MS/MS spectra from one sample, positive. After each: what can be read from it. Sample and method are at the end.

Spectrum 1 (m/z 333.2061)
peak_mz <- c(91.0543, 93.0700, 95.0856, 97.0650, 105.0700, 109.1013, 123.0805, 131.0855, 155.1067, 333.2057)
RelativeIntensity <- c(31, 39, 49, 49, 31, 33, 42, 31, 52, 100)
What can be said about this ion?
Composition C20H29O4+; not identified further. RT 418 s.
Fragment ions: m/z 333.2057 C20H29O4+ precursor; m/z 155.1067 C9H15O2+; m/z 131.0855 C10H11+; m/z 109.1013 C8H13+; m/z 105.0700 C8H9+; m/z 97.0650 C6H9O+; m/z 95.0856 C7H11+; m/z 93.0700 C7H9+; m/z 91.0543 C7H7+

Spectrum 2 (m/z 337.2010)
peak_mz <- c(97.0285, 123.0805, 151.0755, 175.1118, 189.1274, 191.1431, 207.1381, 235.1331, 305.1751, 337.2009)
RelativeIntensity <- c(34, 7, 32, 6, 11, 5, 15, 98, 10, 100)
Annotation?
C19H29O5+; most likely C19H28O5 as [M+H]+. No structure assigned. RT 418 s.
Fragment ions: m/z 337.2009 C19H29O5+ precursor; m/z 305.1751 C18H25O4+ (CH4O lost); m/z 235.1331 C14H19O3+; m/z 207.1381 C13H19O2+; m/z 191.1431 C13H19O+; m/z 189.1274 C13H17O+; m/z 175.1118 C12H15O+; m/z 151.0755 C9H11O2+; m/z 97.0285 C5H5O2+

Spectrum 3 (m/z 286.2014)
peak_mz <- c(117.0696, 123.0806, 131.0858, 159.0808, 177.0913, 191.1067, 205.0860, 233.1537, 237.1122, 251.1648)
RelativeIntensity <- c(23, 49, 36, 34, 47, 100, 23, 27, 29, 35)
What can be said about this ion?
C15H28NO4+; most likely C15H24O4 as [M+NH4]+. No structure assigned. RT 420 s.
Fragment ions: m/z 251.1648 C15H23O3+ (H2O + NH3 lost); m/z 233.1537 C15H21O2+ (2 H2O + NH3 lost); m/z 191.1067 C12H15O2+ (C3H13NO2 lost); m/z 131.0858 C10H11+; m/z 117.0696 C9H9+

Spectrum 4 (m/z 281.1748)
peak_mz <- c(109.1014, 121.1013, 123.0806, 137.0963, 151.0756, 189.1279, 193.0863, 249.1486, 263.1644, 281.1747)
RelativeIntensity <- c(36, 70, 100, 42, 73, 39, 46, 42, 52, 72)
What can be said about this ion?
Composition C16H25O4+; not identified further. RT 421 s.
Fragment ions: m/z 281.1747 C16H25O4+ precursor; m/z 263.1644 C16H23O3+ (H2O lost); m/z 249.1486 C15H21O3+ (CH4O lost); m/z 193.0863 C11H13O3+ (C5H12O lost); m/z 189.1279 C13H17O+ (C3H8O3 lost); m/z 151.0756 C9H11O2+; m/z 109.1014 C8H13+

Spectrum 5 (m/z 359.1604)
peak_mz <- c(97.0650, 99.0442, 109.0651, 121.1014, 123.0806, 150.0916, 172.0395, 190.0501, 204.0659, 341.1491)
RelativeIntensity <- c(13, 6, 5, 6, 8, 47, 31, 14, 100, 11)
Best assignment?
Composition C19H23N2O5+; not identified further. RT 421 s.
Fragment ions: m/z 341.1491 C19H21N2O4+ (H2O lost); m/z 204.0659 C11H10NO3+; m/z 190.0501 C10H8NO3+; m/z 172.0395 C10H6NO2+; m/z 150.0916 C9H12NO+; m/z 109.0651 C7H9O+; m/z 99.0442 C5H7O2+; m/z 97.0650 C6H9O+

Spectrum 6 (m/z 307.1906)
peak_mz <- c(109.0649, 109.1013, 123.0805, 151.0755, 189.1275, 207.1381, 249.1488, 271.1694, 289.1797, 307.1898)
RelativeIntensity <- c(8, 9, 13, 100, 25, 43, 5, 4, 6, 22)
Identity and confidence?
Composition C18H27O4+; not identified further. RT 422 s.
Fragment ions: m/z 307.1898 C18H27O4+ precursor; m/z 289.1797 C18H25O3+ (H2O lost); m/z 271.1694 C18H23O2+ (2 H2O lost); m/z 249.1488 C15H21O3+ (C3H6O lost); m/z 207.1381 C13H19O2+; m/z 189.1275 C13H17O+; m/z 151.0755 C9H11O2+; m/z 109.1013 C8H13+; m/z 109.0649 C7H9O+

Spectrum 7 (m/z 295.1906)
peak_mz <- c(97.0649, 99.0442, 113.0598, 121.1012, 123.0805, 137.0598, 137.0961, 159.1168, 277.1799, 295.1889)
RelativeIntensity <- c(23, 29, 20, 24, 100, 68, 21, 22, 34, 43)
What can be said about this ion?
Composition C17H27O4+; not identified further. RT 423 s.
Fragment ions: m/z 295.1889 C17H27O4+ precursor; m/z 277.1799 C17H25O3+ (H2O lost); m/z 137.0598 C8H9O2+; m/z 113.0598 C6H9O2+; m/z 99.0442 C5H7O2+; m/z 97.0649 C6H9O+

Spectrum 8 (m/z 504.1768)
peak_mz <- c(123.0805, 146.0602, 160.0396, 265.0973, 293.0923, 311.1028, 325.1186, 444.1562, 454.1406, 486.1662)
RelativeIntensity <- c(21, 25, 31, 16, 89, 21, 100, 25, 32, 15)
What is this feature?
C27H26N3O7+; most likely C27H25N3O7 as [M+H]+. No structure assigned. RT 423 s.
Fragment ions: m/z 486.1662 C27H24N3O6+ (H2O lost); m/z 454.1406 C26H20N3O5+ (CH6O2 lost); m/z 444.1562 C25H22N3O5+ (C2H4O2 lost); m/z 325.1186 C18H17N2O4+; m/z 311.1028 C17H15N2O4+; m/z 293.0923 C17H13N2O3+; m/z 265.0973 C16H13N2O2+; m/z 160.0396 C9H6NO2+; m/z 146.0602 C9H8NO+

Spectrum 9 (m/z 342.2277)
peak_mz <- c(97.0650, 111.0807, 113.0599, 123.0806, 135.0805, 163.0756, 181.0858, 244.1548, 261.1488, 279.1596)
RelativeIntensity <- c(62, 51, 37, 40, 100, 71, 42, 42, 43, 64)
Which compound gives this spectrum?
Composition C18H32NO5+; not identified further. RT 424 s.
Fragment ions: m/z 279.1596 C16H23O4+ (C2H9NO lost); m/z 261.1488 C16H21O3+ (C2H11NO2 lost); m/z 244.1548 C12H22NO4+ (C6H10O lost); m/z 181.0858 C10H13O3+; m/z 163.0756 C10H11O2+; m/z 135.0805 C9H11O+; m/z 113.0599 C6H9O2+; m/z 111.0807 C7H11O+; m/z 97.0650 C6H9O+

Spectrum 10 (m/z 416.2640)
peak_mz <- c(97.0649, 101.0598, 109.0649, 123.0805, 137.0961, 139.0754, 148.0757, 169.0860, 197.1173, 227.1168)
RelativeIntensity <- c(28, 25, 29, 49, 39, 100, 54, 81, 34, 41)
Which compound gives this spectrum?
Composition C21H38NO7+; not identified further. RT 425 s.
Fragment ions: m/z 197.1173 C11H17O3+; m/z 169.0860 C9H13O3+; m/z 139.0754 C8H11O2+; m/z 109.0649 C7H9O+; m/z 101.0598 C5H9O2+; m/z 97.0649 C6H9O+

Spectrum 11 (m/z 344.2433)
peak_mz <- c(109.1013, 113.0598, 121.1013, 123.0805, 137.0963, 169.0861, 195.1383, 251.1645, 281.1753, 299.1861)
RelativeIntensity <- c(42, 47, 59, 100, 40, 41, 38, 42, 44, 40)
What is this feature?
Composition C18H34NO5+; not identified further. RT 425 s.
Fragment ions: m/z 299.1861 C16H27O5+ (C2H7N lost); m/z 281.1753 C16H25O4+ (C2H9NO lost); m/z 251.1645 C15H23O3+ (C3H11NO2 lost); m/z 195.1383 C12H19O2+; m/z 169.0861 C9H13O3+; m/z 113.0598 C6H9O2+; m/z 109.1013 C8H13+

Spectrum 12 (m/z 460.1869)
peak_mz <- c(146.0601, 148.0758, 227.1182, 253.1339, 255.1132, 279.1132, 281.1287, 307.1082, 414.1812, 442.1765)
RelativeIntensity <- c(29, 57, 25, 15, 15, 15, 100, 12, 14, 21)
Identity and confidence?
C26H26N3O5+; most likely C26H25N3O5 as [M+H]+. No structure assigned. Class: Benzene and substituted derivatives. RT 426 s.
Fragment ions: m/z 442.1765 C26H24N3O4+ (H2O lost); m/z 414.1812 C25H24N3O3+ (CH2O2 lost); m/z 307.1082 C18H15N2O3+; m/z 281.1287 C17H17N2O2+; m/z 279.1132 C17H15N2O2+; m/z 255.1132 C15H15N2O2+; m/z 253.1339 C16H17N2O+; m/z 227.1182 C14H15N2O+; m/z 148.0758 C9H10NO+; m/z 146.0601 C9H8NO+

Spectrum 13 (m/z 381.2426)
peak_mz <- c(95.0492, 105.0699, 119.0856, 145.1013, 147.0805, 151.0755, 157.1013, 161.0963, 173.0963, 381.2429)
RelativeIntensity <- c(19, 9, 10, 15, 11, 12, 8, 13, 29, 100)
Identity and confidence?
Composition C25H33O3+; not identified further. RT 426 s.
Fragment ions: m/z 381.2429 C25H33O3+ precursor; m/z 173.0963 C12H13O+; m/z 161.0963 C11H13O+; m/z 157.1013 C12H13+; m/z 151.0755 C9H11O2+; m/z 147.0805 C10H11O+; m/z 145.1013 C11H13+; m/z 119.0856 C9H11+; m/z 105.0699 C8H9+; m/z 95.0492 C6H7O+

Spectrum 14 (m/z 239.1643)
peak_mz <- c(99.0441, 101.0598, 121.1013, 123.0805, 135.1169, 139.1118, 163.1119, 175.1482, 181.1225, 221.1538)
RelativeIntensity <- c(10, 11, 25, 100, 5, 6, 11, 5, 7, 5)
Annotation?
Composition C14H23O3+; not identified further. RT 427 s.
Fragment ions: m/z 221.1538 C14H21O2+ (H2O lost); m/z 181.1225 C11H17O2+ (C3H6O lost); m/z 175.1482 C13H19+ (CH2O2 + H2O lost); m/z 163.1119 C11H15O+ (C3H8O2 lost); m/z 139.1118 C9H15O+; m/z 135.1169 C10H15+; m/z 101.0598 C5H9O2+; m/z 99.0441 C5H7O2+

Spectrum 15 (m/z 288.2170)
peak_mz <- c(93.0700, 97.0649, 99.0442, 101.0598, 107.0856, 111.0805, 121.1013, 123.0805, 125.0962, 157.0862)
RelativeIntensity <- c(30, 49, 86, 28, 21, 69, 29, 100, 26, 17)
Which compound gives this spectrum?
Ion formula probably C15H30NO4+. RT 427 s.
Fragment ions: m/z 157.0862 C8H13O3+; m/z 125.0962 C8H13O+; m/z 111.0805 C7H11O+; m/z 107.0856 C8H11+; m/z 101.0598 C5H9O2+; m/z 99.0442 C5H7O2+; m/z 97.0649 C6H9O+; m/z 93.0700 C7H9+

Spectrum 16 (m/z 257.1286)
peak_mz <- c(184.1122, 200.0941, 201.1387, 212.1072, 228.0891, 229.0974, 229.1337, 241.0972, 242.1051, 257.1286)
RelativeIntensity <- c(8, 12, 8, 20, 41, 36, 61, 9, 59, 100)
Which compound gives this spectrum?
Composition C15H17N2O2+; not identified further. RT 428 s.
Fragment ions: m/z 257.1286 C15H17N2O2+ precursor; m/z 242.1051 C14H14N2O2+•; m/z 241.0972 C14H13N2O2+ (CH4 lost); m/z 229.1337 C14H17N2O+ (CO lost); m/z 229.0974 C13H13N2O2+ (C2H4 lost); m/z 228.0891 C13H12N2O2+•; m/z 212.1072 C14H14NO+ (CH3NO lost); m/z 201.1387 C13H17N2+ (C2O2 lost); m/z 200.0941 C12H12N2O+•; m/z 184.1122 C13H14N+ (C2H3NO2 lost)

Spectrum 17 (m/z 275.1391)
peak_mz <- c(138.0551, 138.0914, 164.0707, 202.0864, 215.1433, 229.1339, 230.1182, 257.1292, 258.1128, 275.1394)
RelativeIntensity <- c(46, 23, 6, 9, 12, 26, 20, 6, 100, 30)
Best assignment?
C15H19N2O3+; most likely C15H18N2O3 as [M+H]+. No structure assigned. RT 429 s.
Fragment ions: m/z 275.1394 C15H19N2O3+ precursor; m/z 258.1128 C15H16NO3+ (NH3 lost); m/z 257.1292 C15H17N2O2+ (H2O lost); m/z 230.1182 C14H16NO2+ (CH3NO lost); m/z 229.1339 C14H17N2O+ (CH2O2 lost); m/z 202.0864 C12H12NO2+ (C3H7NO lost); m/z 164.0707 C9H10NO2+; m/z 138.0914 C8H12NO+; m/z 138.0551 C7H8NO2+

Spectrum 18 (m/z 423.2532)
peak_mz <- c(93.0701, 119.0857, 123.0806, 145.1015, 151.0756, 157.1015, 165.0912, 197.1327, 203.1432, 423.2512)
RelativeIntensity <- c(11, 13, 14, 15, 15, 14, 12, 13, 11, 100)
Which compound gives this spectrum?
Composition C27H35O4+; not identified further. RT 430 s.
Fragment ions: m/z 423.2512 C27H35O4+ precursor; m/z 203.1432 C14H19O+; m/z 197.1327 C15H17+; m/z 165.0912 C10H13O2+; m/z 157.1015 C12H13+; m/z 151.0756 C9H11O2+; m/z 145.1015 C11H13+; m/z 119.0857 C9H11+; m/z 93.0701 C7H9+

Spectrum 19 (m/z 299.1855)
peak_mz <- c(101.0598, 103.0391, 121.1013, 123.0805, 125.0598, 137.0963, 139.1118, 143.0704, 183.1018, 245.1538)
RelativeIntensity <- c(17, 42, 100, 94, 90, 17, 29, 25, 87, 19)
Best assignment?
Composition C16H27O5+; not identified further. RT 430 s.
Fragment ions: m/z 245.1538 C16H21O2+ (3 H2O lost); m/z 183.1018 C10H15O3+; m/z 143.0704 C7H11O3+; m/z 139.1118 C9H15O+; m/z 125.0598 C7H9O2+; m/z 103.0391 C4H7O3+; m/z 101.0598 C5H9O2+

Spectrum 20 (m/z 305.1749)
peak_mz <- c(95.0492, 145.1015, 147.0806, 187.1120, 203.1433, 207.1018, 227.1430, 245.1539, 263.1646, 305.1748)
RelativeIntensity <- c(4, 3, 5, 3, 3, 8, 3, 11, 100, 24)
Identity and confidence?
Composition C18H25O4+; not identified further. RT 431 s.
Fragment ions: m/z 305.1748 C18H25O4+ precursor; m/z 263.1646 C16H23O3+ (C2H2O lost); m/z 245.1539 C16H21O2+ (C2H4O2 lost); m/z 207.1018 C12H15O3+ (C6H10O lost); m/z 147.0806 C10H11O+

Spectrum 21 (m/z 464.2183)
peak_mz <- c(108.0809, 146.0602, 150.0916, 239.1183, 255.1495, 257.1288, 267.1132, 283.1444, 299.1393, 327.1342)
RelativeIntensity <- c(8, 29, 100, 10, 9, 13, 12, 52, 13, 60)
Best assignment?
Composition C26H30N3O5+; not identified further. Class: Tetrapyrroles and derivatives. RT 432 s.
Fragment ions: m/z 327.1342 C18H19N2O4+; m/z 299.1393 C17H19N2O3+; m/z 283.1444 C17H19N2O2+; m/z 267.1132 C16H15N2O2+; m/z 257.1288 C15H17N2O2+; m/z 255.1495 C16H19N2O+; m/z 239.1183 C15H15N2O+; m/z 150.0916 C9H12NO+; m/z 146.0602 C9H8NO+; m/z 108.0809 C7H10N+

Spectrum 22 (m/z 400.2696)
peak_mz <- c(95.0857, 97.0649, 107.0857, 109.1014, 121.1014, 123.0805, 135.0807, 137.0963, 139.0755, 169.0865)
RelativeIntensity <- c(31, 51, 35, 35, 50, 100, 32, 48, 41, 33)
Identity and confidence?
Composition C21H38NO6+; not identified further. RT 433 s.
Fragment ions: m/z 169.0865 C9H13O3+; m/z 139.0755 C8H11O2+; m/z 135.0807 C9H11O+; m/z 109.1014 C8H13+; m/z 107.0857 C8H11+; m/z 97.0649 C6H9O+; m/z 95.0857 C7H11+

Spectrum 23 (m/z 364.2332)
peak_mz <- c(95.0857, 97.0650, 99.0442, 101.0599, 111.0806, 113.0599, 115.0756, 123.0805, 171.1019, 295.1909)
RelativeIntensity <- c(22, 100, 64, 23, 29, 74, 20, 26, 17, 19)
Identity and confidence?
C17H34NO7+; most likely C17H30O7 as [M+NH4]+. No structure assigned. RT 434 s.
Fragment ions: m/z 171.1019 C9H15O3+; m/z 115.0756 C6H11O2+; m/z 113.0599 C6H9O2+; m/z 111.0806 C7H11O+; m/z 101.0599 C5H9O2+; m/z 99.0442 C5H7O2+; m/z 97.0650 C6H9O+; m/z 95.0857 C7H11+

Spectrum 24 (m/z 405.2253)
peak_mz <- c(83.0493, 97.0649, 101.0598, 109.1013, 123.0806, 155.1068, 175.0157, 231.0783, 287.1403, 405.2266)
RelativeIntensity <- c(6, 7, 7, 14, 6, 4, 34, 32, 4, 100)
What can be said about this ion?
C21H34NaO6+; most likely C21H34O6 as [M+Na]+. No structure assigned. This ion alone may not settle the call. RT 435 s.
Fragment ions: m/z 405.2266 C21H34NaO6+ precursor; m/z 155.1068 C9H15O2+; m/z 109.1013 C8H13+; m/z 101.0598 C5H9O2+; m/z 97.0649 C6H9O+; m/z 83.0493 C5H7O+

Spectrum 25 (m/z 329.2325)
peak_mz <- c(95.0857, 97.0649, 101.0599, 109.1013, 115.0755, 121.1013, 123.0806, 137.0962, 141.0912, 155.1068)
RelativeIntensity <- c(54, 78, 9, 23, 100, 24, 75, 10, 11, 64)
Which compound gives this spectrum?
Composition C18H33O5+; not identified further. RT 436 s.
Fragment ions: m/z 155.1068 C9H15O2+; m/z 141.0912 C8H13O2+; m/z 115.0755 C6H11O2+; m/z 109.1013 C8H13+; m/z 101.0599 C5H9O2+; m/z 97.0649 C6H9O+; m/z 95.0857 C7H11+

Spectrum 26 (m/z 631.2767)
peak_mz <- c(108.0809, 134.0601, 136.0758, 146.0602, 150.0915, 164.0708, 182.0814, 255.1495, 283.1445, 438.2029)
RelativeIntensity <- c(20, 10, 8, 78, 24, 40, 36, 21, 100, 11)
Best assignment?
C34H39N4O8+; most likely C34H38N4O8 as [M+H]+. No structure assigned. Class: Tetrapyrroles and derivatives. RT 438 s.
Chance of each structure for C34H38N4O8 [M+H]+: Brassica napus non-fluorescent chlorophyll catabolite 3, C=CC1=C(C)C(Cc2[nH]c(C3c4[nH]c(Cc5[nH]c(C=O)c(C)c5CCO)c(C)c4C(=O)C3C(=O)O)c(CCC(=O)O)c2C)NC1=O (0.13); CCc1c(Cc2[nH]c3c(c2C)C(=O)C(C(=O)O)C3c2[nH]c(CC3NC(=O)C(C4CO4)=C3C)c(C)c2CCC(=O)O)[nH]c(C=O)c1C (in silico) (0.11); none of these (0.76)
Fragment ions: m/z 438.2029 C24H28N3O5+; m/z 283.1445 C17H19N2O2+; m/z 255.1495 C16H19N2O+; m/z 182.0814 C9H12NO3+; m/z 164.0708 C9H10NO2+; m/z 150.0915 C9H12NO+; m/z 146.0602 C9H8NO+; m/z 136.0758 C8H10NO+; m/z 134.0601 C8H8NO+; m/z 108.0809 C7H10N+

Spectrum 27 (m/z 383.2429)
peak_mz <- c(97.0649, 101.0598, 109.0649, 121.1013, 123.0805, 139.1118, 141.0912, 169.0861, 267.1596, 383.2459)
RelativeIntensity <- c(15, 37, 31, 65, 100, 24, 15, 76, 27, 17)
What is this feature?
Composition C21H35O6+; not identified further. RT 438 s.
Fragment ions: m/z 383.2459 C21H35O6+ precursor; m/z 267.1596 C15H23O4+; m/z 169.0861 C9H13O3+; m/z 141.0912 C8H13O2+; m/z 139.1118 C9H15O+; m/z 109.0649 C7H9O+; m/z 101.0598 C5H9O2+; m/z 97.0649 C6H9O+

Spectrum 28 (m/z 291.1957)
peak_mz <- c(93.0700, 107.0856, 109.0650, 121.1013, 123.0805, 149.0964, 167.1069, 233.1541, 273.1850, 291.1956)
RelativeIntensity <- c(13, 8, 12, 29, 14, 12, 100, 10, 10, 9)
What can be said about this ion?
Composition C18H27O3+; not identified further. RT 439 s.
Fragment ions: m/z 291.1956 C18H27O3+ precursor; m/z 273.1850 C18H25O2+ (H2O lost); m/z 233.1541 C15H21O2+ (C3H6O lost); m/z 167.1069 C10H15O2+; m/z 149.0964 C10H13O+; m/z 109.0650 C7H9O+; m/z 107.0856 C8H11+; m/z 93.0700 C7H9+

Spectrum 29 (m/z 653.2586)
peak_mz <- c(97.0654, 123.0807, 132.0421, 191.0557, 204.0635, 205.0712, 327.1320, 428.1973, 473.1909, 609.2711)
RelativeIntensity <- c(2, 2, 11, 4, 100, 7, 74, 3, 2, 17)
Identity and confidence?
Composition C34H38N4NaO8+; not identified further. Class: Tetrapyrroles and derivatives. This ion alone may not settle the call. RT 439 s.
Fragment ions: m/z 327.1320 C16H20N2NaO4+; m/z 205.0712 C8H13O6+; m/z 204.0635 C9H11NNaO3+; m/z 132.0421 C6H7NNaO+

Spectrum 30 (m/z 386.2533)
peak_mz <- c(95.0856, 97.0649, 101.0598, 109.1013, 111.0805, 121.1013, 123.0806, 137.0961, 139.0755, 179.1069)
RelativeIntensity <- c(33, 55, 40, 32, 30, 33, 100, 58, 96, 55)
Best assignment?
C20H36NO6+; most likely C20H32O6 as [M+NH4]+. No structure assigned. RT 439 s.
Fragment ions: m/z 179.1069 C11H15O2+; m/z 139.0755 C8H11O2+; m/z 111.0805 C7H11O+; m/z 109.1013 C8H13+; m/z 101.0598 C5H9O2+; m/z 97.0649 C6H9O+; m/z 95.0856 C7H11+

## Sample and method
Organism: Pseudo-nitzschia cuspidata
Mass spectrometer: Q Exactive
Study design: Cultures of the diatom Pseudo-nitzschia cuspidata treated with jasmonic acid were analysed by LC-MS on a Q Exactive, alongside domoic acid and related standards, blanks and QC runs.
Method: Q Exactive
Treatment: jasmonic acid
Project: 220420 PcuspJA EnvMetabOrbi
